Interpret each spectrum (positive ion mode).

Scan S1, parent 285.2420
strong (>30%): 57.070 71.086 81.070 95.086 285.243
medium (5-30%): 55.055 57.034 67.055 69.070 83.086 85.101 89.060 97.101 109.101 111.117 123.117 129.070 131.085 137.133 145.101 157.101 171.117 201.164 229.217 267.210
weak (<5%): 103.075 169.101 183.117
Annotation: Peaks explained: 95.086 C7H11+, 85.101 C6H13+, 81.070 C6H9+, 71.086 C5H11+, 57.070 C4H9+, 57.034 C3H5O+. Ion formula C17H33O3+; adduct and structure open. (p = 1.00). Retention 5.4 min.

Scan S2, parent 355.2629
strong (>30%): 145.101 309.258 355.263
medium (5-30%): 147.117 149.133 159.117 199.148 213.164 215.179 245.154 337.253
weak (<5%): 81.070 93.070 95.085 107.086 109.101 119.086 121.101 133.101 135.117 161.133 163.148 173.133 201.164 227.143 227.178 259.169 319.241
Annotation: Fragments: 337.253 C24H33O+, 309.258 C23H33+, 149.133 C11H17+, 145.101 C11H13+. Ion formula C24H35O2+; adduct and structure open. Likely class: Steroids and steroid derivatives. (p = 1.00). Retention 5.5 min.

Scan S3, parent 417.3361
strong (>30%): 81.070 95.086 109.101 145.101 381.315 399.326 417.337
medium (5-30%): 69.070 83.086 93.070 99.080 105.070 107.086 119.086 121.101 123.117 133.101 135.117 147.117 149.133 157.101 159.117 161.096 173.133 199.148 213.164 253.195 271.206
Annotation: Ion formula C27H45O3+; adduct and structure open. Likely class: Steroids and steroid derivatives. (p = 1.00). Retention 5.5 min.

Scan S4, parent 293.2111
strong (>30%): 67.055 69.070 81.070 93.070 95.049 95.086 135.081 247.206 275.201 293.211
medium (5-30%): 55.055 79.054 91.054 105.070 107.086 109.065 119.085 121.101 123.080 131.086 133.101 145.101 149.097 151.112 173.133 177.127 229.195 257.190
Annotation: Ion formula C18H29O3+; adduct and structure open. Likely class: Fatty Acyls. (p = 1.00). Retention 5.5 min.

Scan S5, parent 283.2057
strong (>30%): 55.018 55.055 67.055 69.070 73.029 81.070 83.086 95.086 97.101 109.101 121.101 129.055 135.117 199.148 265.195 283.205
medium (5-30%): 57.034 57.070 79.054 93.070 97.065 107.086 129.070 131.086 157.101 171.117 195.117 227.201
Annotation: Ion formula C20H27O+; adduct and structure open. (p = 1.00). Retention 5.5 min.

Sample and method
Source given for the study: environmental samples
Mass spectrometer: Q Exactive
Sample: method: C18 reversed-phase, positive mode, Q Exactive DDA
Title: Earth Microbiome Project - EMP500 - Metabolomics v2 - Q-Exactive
